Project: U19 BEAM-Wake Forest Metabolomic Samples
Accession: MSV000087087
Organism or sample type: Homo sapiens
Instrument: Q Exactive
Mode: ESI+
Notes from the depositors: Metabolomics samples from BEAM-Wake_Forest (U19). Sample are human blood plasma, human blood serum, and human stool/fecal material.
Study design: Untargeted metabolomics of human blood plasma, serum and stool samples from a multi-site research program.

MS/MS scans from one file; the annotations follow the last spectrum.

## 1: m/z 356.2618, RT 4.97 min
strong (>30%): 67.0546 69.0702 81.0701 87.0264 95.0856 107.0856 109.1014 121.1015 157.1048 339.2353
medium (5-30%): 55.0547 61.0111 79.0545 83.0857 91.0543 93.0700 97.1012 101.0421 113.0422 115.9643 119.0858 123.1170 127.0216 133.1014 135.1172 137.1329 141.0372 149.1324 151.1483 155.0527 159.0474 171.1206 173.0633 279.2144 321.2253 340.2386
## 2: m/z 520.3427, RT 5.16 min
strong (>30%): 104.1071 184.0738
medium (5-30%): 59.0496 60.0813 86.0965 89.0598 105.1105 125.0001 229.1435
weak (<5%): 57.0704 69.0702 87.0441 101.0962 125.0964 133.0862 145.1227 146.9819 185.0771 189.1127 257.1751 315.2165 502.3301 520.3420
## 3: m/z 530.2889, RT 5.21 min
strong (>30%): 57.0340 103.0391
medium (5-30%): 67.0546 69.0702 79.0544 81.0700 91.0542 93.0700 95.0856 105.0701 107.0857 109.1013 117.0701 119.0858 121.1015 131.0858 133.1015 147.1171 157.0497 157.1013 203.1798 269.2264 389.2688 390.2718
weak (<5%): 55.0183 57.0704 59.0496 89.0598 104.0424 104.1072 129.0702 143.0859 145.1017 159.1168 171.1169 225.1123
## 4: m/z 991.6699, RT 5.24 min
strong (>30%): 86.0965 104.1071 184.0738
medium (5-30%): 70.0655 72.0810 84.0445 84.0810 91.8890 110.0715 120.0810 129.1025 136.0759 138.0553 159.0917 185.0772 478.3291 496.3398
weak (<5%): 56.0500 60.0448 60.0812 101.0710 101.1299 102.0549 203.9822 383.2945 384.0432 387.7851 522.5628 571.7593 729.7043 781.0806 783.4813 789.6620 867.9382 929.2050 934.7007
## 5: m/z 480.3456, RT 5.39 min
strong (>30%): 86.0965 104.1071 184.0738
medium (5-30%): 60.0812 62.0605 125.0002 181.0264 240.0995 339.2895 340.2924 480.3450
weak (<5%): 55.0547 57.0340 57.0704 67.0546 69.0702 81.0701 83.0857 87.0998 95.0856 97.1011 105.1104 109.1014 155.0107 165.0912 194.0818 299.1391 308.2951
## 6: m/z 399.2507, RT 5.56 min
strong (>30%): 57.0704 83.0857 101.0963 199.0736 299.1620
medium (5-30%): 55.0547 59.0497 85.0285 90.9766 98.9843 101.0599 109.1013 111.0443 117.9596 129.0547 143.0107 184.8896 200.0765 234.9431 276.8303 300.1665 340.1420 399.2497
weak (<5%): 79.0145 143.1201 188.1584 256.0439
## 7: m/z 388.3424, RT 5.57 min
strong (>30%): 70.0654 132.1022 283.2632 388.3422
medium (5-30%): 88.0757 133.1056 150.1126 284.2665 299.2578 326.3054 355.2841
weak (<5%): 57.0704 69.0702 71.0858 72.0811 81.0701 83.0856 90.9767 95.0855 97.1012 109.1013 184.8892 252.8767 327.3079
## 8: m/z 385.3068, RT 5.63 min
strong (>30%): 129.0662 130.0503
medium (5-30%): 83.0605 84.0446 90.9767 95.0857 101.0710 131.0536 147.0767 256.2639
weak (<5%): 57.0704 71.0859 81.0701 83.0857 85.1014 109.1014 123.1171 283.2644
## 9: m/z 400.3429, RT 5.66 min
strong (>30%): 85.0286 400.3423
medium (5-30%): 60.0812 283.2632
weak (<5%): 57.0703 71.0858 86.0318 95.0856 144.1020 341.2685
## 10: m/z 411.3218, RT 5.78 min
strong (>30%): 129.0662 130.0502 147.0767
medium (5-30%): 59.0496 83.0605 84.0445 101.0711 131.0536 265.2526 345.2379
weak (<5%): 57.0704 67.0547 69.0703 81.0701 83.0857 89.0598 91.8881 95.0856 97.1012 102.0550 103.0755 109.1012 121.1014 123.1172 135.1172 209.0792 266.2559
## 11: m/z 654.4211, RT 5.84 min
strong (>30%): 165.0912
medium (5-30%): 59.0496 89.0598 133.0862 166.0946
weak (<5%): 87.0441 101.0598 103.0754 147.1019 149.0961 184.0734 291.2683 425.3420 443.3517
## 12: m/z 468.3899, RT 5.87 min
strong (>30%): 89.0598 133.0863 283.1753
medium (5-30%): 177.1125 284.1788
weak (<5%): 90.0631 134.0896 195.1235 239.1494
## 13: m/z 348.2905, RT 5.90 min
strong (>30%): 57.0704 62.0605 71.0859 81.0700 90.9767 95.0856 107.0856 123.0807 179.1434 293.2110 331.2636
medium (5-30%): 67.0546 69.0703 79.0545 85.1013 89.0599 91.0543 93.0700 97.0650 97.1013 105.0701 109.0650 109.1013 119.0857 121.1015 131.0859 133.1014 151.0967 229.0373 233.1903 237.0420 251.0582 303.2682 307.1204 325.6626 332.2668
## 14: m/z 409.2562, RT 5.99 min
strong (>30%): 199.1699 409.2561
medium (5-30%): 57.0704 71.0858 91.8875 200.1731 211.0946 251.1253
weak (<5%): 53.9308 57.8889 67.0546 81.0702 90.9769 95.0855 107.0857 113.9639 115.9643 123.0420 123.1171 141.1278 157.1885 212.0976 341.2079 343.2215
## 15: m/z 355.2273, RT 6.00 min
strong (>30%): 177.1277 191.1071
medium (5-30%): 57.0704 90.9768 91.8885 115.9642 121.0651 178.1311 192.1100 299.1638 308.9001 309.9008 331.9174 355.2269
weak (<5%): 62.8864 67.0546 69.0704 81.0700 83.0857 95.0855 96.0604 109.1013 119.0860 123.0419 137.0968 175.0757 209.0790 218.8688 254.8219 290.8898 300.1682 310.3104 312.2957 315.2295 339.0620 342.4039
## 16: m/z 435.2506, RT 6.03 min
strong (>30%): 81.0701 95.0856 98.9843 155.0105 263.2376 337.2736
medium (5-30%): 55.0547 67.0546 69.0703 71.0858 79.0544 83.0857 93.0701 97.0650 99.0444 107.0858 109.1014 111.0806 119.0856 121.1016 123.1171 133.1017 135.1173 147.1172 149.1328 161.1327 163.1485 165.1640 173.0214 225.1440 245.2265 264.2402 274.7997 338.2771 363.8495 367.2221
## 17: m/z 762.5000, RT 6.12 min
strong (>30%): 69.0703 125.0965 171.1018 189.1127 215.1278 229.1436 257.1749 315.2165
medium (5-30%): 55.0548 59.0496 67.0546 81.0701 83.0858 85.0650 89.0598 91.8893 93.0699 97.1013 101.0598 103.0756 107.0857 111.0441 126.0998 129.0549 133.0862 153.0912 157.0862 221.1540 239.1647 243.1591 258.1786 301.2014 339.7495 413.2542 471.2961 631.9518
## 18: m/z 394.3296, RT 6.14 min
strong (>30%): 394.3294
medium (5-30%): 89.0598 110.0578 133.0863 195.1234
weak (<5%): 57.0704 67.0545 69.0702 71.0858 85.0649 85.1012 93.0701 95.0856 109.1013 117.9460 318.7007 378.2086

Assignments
1 (356.2618): Formula only (level 4): ion C20H38NO2S+; adduct uncertain.
Assigned peaks: m/z 339.2353 C20H35O2S+ loss of NH3; m/z 321.2253 C20H33OS+ loss of H2O + NH3; m/z 279.2144 C18H31S+ loss of C2H7NO2; m/z 173.0633 C8H13O2S+; m/z 171.1206 C10H19S+; m/z 159.0474 C7H11O2S+; m/z 157.1048 C9H17S+; m/z 155.0527 C8H11OS+; m/z 151.1483 C11H19+; m/z 149.1324 C11H17+; m/z 141.0372 C7H9OS+; m/z 137.1329 C10H17+; m/z 135.1172 C10H15+; m/z 133.1014 C10H13+; m/z 127.0216 C6H7OS+; m/z 123.1170 C9H15+; m/z 121.1015 C9H13+; m/z 119.0858 C9H11+; m/z 113.0422 C6H9S+; m/z 109.1014 C8H13+; m/z 107.0856 C8H11+; m/z 101.0421 C5H9S+; m/z 97.1012 C7H13+; m/z 95.0856 C7H11+; m/z 93.0700 C7H9+; m/z 91.0543 C7H7+; m/z 87.0264 C4H7S+; m/z 83.0857 C6H11+; m/z 81.0701 C6H9+; m/z 79.0545 C6H7+; m/z 69.0702 C5H9+; m/z 67.0546 C5H7+; m/z 61.0111 C2H5S+; m/z 55.0547 C4H7+
2 (520.3427): Composition C26H51NO7P+; not identified further.
Assigned peaks: m/z 520.3420 C26H51NO7P+ (precursor); m/z 229.1435 C12H21O4+; m/z 184.0738 C5H15NO4P+; m/z 125.0001 C2H6O4P+; m/z 104.1071 C5H14NO+; m/z 86.0965 C5H12N+; m/z 60.0813 C3H10N+; m/z 59.0496 C3H7O+
3 (530.2889): Composition C26H45NO8P+; not identified further. (p = 0.92).
Assigned peaks: m/z 389.2688 C24H37O4+; m/z 269.2264 C20H29+; m/z 203.1798 C15H23+; m/z 171.1169 C13H15+; m/z 157.1013 C12H13+; m/z 157.0497 C7H9O4+; m/z 147.1171 C11H15+; m/z 145.1017 C11H13+; m/z 133.1015 C10H13+; m/z 131.0858 C10H11+; m/z 129.0702 C10H9+; m/z 121.1015 C9H13+; m/z 119.0858 C9H11+; m/z 117.0701 C9H9+; m/z 109.1013 C8H13+; m/z 107.0857 C8H11+; m/z 105.0701 C8H9+; m/z 103.0391 C4H7O3+; m/z 95.0856 C7H11+; m/z 93.0700 C7H9+; m/z 91.0542 C7H7+; m/z 81.0700 C6H9+; m/z 79.0544 C6H7+; m/z 69.0702 C5H9+; m/z 67.0546 C5H7+; m/z 59.0496 C3H7O+; m/z 57.0340 C3H5O+; m/z 55.0183 C3H3O+
4 (991.6699): Composition C48H101N2O14P2+; not identified further.
Assigned peaks: m/z 496.3398 C24H51NO7P+; m/z 478.3291 C24H49NO6P+; m/z 184.0738 C5H15NO4P+; m/z 159.0917 C10H11N2+; m/z 138.0553 C7H8NO2+; m/z 136.0759 C8H10NO+; m/z 129.1025 C6H13N2O+; m/z 120.0810 C8H10N+; m/z 104.1071 C5H14NO+; m/z 102.0549 C4H8NO2+; m/z 86.0965 C5H12N+; m/z 84.0810 C5H10N+; m/z 84.0445 C4H6NO+; m/z 72.0810 C4H10N+; m/z 70.0655 C4H8N+; m/z 60.0812 C3H10N+; m/z 60.0448 C2H6NO+
5 (480.3456): Ion C24H51NO6P+, likely [M+H]+ of C24H50NO6P; structure open. (p = 0.91).
Assigned peaks: m/z 480.3450 C24H51NO6P+ (precursor); m/z 339.2895 C21H39O3+; m/z 240.0995 C8H19NO5P+; m/z 184.0738 C5H15NO4P+; m/z 181.0264 C5H10O5P+; m/z 125.0002 C2H6O4P+; m/z 104.1071 C5H14NO+; m/z 86.0965 C5H12N+; m/z 62.0605 C2H8NO+; m/z 60.0812 C3H10N+
6 (399.2507): Composition C18H40O7P+; not identified further.
Assigned peaks: m/z 399.2497 C18H40O7P+ (precursor); m/z 299.1620 C12H28O6P+; m/z 199.0736 C6H16O5P+; m/z 143.0107 C2H8O5P+; m/z 129.0547 C6H9O3+; m/z 111.0443 C6H7O2+; m/z 109.1013 C8H13+; m/z 101.0963 C6H13O+; m/z 101.0599 C5H9O2+; m/z 98.9843 H4O4P+; m/z 85.0285 C4H5O2+; m/z 83.0857 C6H11+; m/z 59.0497 C3H7O+; m/z 57.0704 C4H9+; m/z 55.0547 C4H7+
7 (388.3424): Composition C22H46NO4+; not identified further. (p = 1.00).
Assigned peaks: m/z 388.3422 C22H46NO4+ (precursor); m/z 326.3054 C20H40NO2+ loss of C2H6O2; m/z 299.2578 C18H35O3+ loss of C4H11NO; m/z 283.2632 C18H35O2+; m/z 150.1126 C6H16NO3+; m/z 132.1022 C6H14NO2+; m/z 88.0757 C4H10NO+; m/z 83.0856 C6H11+; m/z 71.0858 C5H11+; m/z 70.0654 C4H8N+; m/z 69.0702 C5H9+
8 (385.3068): Putatively Gln-C16:0 (C21H40N2O4, [M+H]+): C(=O)(CCCCCCCCCCCCCCC)NC(CCC(N)=O)C(=O)O Chain isomers are possible.
Assigned peaks: m/z 256.2639 C16H34NO+; m/z 147.0767 C5H11N2O3+; m/z 130.0503 C5H8NO3+; m/z 129.0662 C5H9N2O2+; m/z 123.1171 C9H15+; m/z 109.1014 C8H13+; m/z 101.0710 C4H9N2O+; m/z 95.0857 C7H11+; m/z 85.1014 C6H13+; m/z 84.0446 C4H6NO+; m/z 83.0857 C6H11+; m/z 83.0605 C4H7N2+; m/z 81.0701 C6H9+
9 (400.3429): Composition C23H46NO4+; not identified further.
Assigned peaks: m/z 400.3423 C23H46NO4+ (precursor); m/z 341.2685 C20H37O4+ loss of C3H9N; m/z 283.2632 C18H35O2+; m/z 85.0286 C4H5O2+; m/z 60.0812 C3H10N+
10 (411.3218): Ion C23H43N2O4+, likely [M+H]+ of C23H42N2O4; structure open. Class: Carboxylic acids and derivatives. (p = 0.97).
Assigned peaks: m/z 265.2526 C18H33O+; m/z 147.0767 C5H11N2O3+; m/z 130.0502 C5H8NO3+; m/z 129.0662 C5H9N2O2+; m/z 121.1014 C9H13+; m/z 101.0711 C4H9N2O+; m/z 97.1012 C7H13+; m/z 84.0445 C4H6NO+; m/z 83.0605 C4H7N2+; m/z 59.0496 C3H7O+
11 (654.4211): Ion C35H60NO10+, likely [M+NH4]+ of C35H56O10; structure open. (p = 0.96).
Assigned peaks: m/z 165.0912 C10H13O2+; m/z 103.0754 C5H11O2+; m/z 59.0496 C3H7O+
12 (468.3899): Ion C24H54NO7+, likely [M+NH4]+ of C24H50O7; structure open. (p = 0.90).
Structure candidates for C24H50O7 [M+NH4]+, most likely first: 0.15 Hexaethylene glycol monododecyl ether, CCCCCCCCCCCCOCCOCCOCCOCCOCCOCCO; 0.05 CCCCCCCCCCC(C)OCCOCCOCCOCCOCCOCCO (in silico); 0.04 CCCCCCCC(CCCC)OCCOCCOCCOCCOCCOCCO; 0.76 not listed
Assigned peaks: m/z 283.1753 C12H27O7+; m/z 239.1494 C10H23O6+
13 (348.2905): Fragments are those of a N-acylethanolamine. Mass fits NAE 20:4, C22H37NO2, as [M+H]+.
Assigned peaks: m/z 331.2636 C22H35O2+ loss of NH3; m/z 303.2682 C21H35O+ loss of CH3NO; m/z 233.1903 C16H25O+; m/z 179.1434 C12H19O+; m/z 133.1014 C10H13+; m/z 131.0859 C10H11+; m/z 123.0807 C8H11O+; m/z 121.1015 C9H13+; m/z 119.0857 C9H11+; m/z 109.1013 C8H13+; m/z 109.0650 C7H9O+; m/z 107.0856 C8H11+; m/z 105.0701 C8H9+; m/z 97.1013 C7H13+; m/z 97.0650 C6H9O+; m/z 95.0856 C7H11+; m/z 93.0700 C7H9+; m/z 91.0543 C7H7+; m/z 85.1013 C6H13+; m/z 81.0700 C6H9+; m/z 79.0545 C6H7+; m/z 71.0859 C5H11+; m/z 69.0703 C5H9+; m/z 67.0546 C5H7+; m/z 62.0605 C2H8NO+; m/z 57.0704 C4H9+
14 (409.2562): Ion C21H38NaO6+, likely [M+Na]+ of C21H38O6; structure open. This ion alone may not settle the call. (p = 0.93).
Assigned peaks: m/z 409.2561 C21H38NaO6+ (precursor); m/z 251.1253 C12H20NaO4+; m/z 211.0946 C9H16NaO4+; m/z 199.1699 C12H23O2+; m/z 141.1278 C9H17O+; m/z 123.1171 C9H15+; m/z 123.0420 C5H8NaO2+; m/z 107.0857 C8H11+; m/z 95.0855 C7H11+; m/z 81.0702 C6H9+; m/z 71.0858 C5H11+; m/z 67.0546 C5H7+; m/z 57.0704 C4H9+
15 (355.2273): Ion C23H31O3+, likely [M+H]+ of C23H30O3; structure open. Class: Benzene and substituted derivatives. (p = 0.93).
Structure candidates for C23H30O3 [M+H]+, most likely first: 0.14 Cc1cc(C(C)(C)C)cc(Cc2cc(C(C)(C)C)cc(C=O)c2O)c1O; 0.86 not listed
Assigned peaks: m/z 355.2269 C23H31O3+ (precursor); m/z 299.1638 C19H23O3+ loss of C4H8; m/z 191.1071 C12H15O2+; m/z 177.1277 C12H17O+; m/z 175.0757 C11H11O2+; m/z 121.0651 C8H9O+; m/z 95.0855 C7H11+; m/z 57.0704 C4H9+
16 (435.2506): Ion C21H40O7P+, likely [M+H]+ of C21H39O7P; structure open.
Assigned peaks: m/z 337.2736 C21H37O3+ loss of H3PO4; m/z 263.2376 C18H31O+; m/z 245.2265 C18H29+; m/z 173.0214 C3H10O6P+; m/z 165.1640 C12H21+; m/z 163.1485 C12H19+; m/z 161.1327 C12H17+; m/z 155.0105 C3H8O5P+; m/z 149.1328 C11H17+; m/z 147.1172 C11H15+; m/z 135.1173 C10H15+; m/z 133.1017 C10H13+; m/z 123.1171 C9H15+; m/z 121.1016 C9H13+; m/z 119.0856 C9H11+; m/z 111.0806 C7H11O+; m/z 109.1014 C8H13+; m/z 107.0858 C8H11+; m/z 99.0444 C5H7O2+; m/z 98.9843 H4O4P+; m/z 97.0650 C6H9O+; m/z 95.0856 C7H11+; m/z 93.0701 C7H9+; m/z 83.0857 C6H11+; m/z 81.0701 C6H9+; m/z 79.0544 C6H7+; m/z 71.0858 C5H11+; m/z 69.0703 C5H9+; m/z 67.0546 C5H7+; m/z 55.0547 C4H7+
17 (762.5000): Ion C39H72NO13+, likely [M+NH4]+ of C39H68O13; structure open. (p = 0.92).
Assigned peaks: m/z 471.2961 C25H43O8+; m/z 413.2542 C22H37O7+; m/z 315.2165 C17H31O5+; m/z 301.2014 C16H29O5+; m/z 257.1749 C14H25O4+; m/z 243.1591 C13H23O4+; m/z 239.1647 C14H23O3+; m/z 229.1436 C12H21O4+; m/z 221.1540 C14H21O2+; m/z 215.1278 C11H19O4+; m/z 189.1127 C9H17O4+; m/z 171.1018 C9H15O3+; m/z 157.0862 C8H13O3+; m/z 153.0912 C9H13O2+; m/z 133.0862 C6H13O3+; m/z 129.0549 C6H9O3+; m/z 125.0965 C8H13O+; m/z 111.0441 C6H7O2+; m/z 107.0857 C8H11+; m/z 103.0756 C5H11O2+; m/z 101.0598 C5H9O2+; m/z 97.1013 C7H13+; m/z 93.0699 C7H9+; m/z 89.0598 C4H9O2+; m/z 85.0650 C5H9O+; m/z 83.0858 C6H11+; m/z 81.0701 C6H9+; m/z 69.0703 C5H9+; m/z 67.0546 C5H7+; m/z 59.0496 C3H7O+; m/z 55.0548 C4H7+
18 (394.3296): Ion C22H45NNaO3+, likely [M+Na]+ of C22H45NO3; structure open. This ion alone may not settle the call.
Assigned peaks: m/z 394.3294 C22H45NNaO3+ (precursor); m/z 110.0578 C4H9NNaO+; m/z 109.1013 C8H13+; m/z 95.0856 C7H11+; m/z 93.0701 C7H9+; m/z 85.1012 C6H13+; m/z 85.0649 C5H9O+; m/z 71.0858 C5H11+; m/z 69.0702 C5H9+; m/z 67.0545 C5H7+; m/z 57.0704 C4H9+
